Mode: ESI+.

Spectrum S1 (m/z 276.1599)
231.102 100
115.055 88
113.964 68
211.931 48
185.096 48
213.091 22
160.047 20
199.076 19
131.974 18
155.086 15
Composition C16H22NO3+; not identified further. It comes off at 5.3 min.

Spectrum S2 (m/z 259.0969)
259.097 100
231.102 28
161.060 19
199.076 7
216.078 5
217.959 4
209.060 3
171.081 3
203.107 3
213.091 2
Neutral losses: CO (carbon monoxide) to 231.102. C15H14O4, seen as [M+H]+. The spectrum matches Yangonin, COc1ccc(C=Cc2cc(OC)cc(=O)o2)cc1 (MSI level 2). It comes off at 5.3 min.

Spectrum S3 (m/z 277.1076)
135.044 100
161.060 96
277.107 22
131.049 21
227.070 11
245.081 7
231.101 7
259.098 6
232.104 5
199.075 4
Fragment formulas: 245.081 C14H13O4+, 231.101 C14H15O3+, 227.070 C14H11O3+, 161.060 C10H9O2+, 135.044 C8H7O2+, 131.049 C9H7O+. [M+H]+, C15H16O5, COC1=CC(=O)OC(CCc2ccc3c(c2)OCO3)C1, 7,8-dihydromethysticin [level 2]. It comes off at 5.3 min.

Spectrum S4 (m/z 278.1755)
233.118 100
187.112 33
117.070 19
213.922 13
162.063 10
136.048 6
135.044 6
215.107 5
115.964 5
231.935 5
Fragment formulas: 233.118 C14H17O3+, 187.112 C13H15O+, 117.070 C9H9+. Composition C16H24NO3+; not identified further. It comes off at 5.4 min.

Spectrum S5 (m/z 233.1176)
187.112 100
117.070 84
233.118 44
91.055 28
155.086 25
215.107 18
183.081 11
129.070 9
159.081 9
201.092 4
Neutral formula C14H16O3 ([M+H]+); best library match Dihydrokavain, SMILES COC1=CC(=O)OC(CCc2ccccc2)C1. Co-elutes with S4, which gives this ion as a fragment: possibly formed in the source. It comes off at 5.4 min.

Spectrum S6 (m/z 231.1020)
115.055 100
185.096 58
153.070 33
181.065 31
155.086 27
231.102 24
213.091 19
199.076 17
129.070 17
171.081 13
Peaks explained: 185.096 C13H13O+, 153.070 C12H9+, 115.055 C9H7+. Kawain, C14H14O3, [M+H]+, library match (level 2). SMILES COC1=CC(=O)OC(C=Cc2ccccc2)C1 Possibly an in-source product of S2. It comes off at 5.4 min.

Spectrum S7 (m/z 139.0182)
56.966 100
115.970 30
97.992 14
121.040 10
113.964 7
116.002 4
Unknown. It comes off at 5.4 min.

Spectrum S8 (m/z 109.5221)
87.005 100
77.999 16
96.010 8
No annotation. It comes off at 5.4 min.

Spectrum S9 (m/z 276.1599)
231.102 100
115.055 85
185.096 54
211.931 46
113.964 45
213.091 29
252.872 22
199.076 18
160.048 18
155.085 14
Composition C16H22NO3+; not identified further. It comes off at 5.4 min.

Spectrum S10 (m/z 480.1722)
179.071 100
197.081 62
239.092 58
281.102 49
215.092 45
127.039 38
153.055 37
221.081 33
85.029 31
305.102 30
Ion C19H30NO13+, likely [M+NH4]+ of C19H26O13; structure open. It comes off at 5.4 min.

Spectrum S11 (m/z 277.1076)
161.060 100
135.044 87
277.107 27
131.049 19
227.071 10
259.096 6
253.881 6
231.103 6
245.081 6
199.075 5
Main product ions: 227.071 C14H11O3+, 161.060 C10H9O2+, 135.044 C8H7O2+, 131.049 C9H7O+. [M+H]+, C15H16O5, C1C(OC)=CC(=O)OC1CCc1ccc2c(c1)OCO2, 7,8-dihydromethysticin [level 2]. It comes off at 5.4 min.

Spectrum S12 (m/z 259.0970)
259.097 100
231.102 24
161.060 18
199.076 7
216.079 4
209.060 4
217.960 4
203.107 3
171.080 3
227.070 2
[M+H]+ of Yangonin (C15H14O4); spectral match. COc1ccc(C=Cc2cc(OC)cc(=O)o2)cc1. It comes off at 5.4 min.

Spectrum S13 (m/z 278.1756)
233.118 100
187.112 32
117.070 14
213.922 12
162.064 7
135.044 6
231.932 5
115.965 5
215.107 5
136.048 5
Composition C16H24NO3+; not identified further. It comes off at 5.5 min.

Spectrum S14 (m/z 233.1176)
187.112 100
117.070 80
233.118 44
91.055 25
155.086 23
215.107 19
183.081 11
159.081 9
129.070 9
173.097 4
Putatively Dihydrokavain (C14H16O3, [M+H]+): COC1=CC(=O)OC(CCc2ccccc2)C1 Co-elutes with S13, which gives this ion as a fragment: possibly formed in the source. It comes off at 5.5 min.

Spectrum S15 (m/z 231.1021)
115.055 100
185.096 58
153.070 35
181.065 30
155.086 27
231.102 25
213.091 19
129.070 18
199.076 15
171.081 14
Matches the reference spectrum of Kawain. Formula C14H14O3, ion [M+H]+, structure COC1=CC(=O)OC(C=Cc2ccccc2)C1. May be an in-source fragment of S12. It comes off at 5.5 min.

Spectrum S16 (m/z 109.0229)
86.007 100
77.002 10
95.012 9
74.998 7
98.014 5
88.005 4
No annotation. It comes off at 5.5 min.

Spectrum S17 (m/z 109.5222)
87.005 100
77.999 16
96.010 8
No annotation. It comes off at 5.5 min.

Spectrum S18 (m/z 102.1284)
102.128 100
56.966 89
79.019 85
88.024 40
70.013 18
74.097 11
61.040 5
No confident match or formula. It comes off at 5.5 min.

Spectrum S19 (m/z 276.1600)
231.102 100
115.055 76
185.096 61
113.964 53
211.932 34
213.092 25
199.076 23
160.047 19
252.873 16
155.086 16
Composition C16H22NO3+; not identified further. It comes off at 5.5 min.

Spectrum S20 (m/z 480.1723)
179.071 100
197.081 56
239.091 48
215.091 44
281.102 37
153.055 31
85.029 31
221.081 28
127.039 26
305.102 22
Ion C19H30NO13+, likely [M+NH4]+ of C19H26O13; structure open. It comes off at 5.5 min.

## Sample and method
Sample origin: Piper sarmentosum
Mass spectrometer: Q Exactive
Material: stem
Study: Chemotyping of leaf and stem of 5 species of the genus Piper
Keywords: piper
MassIVE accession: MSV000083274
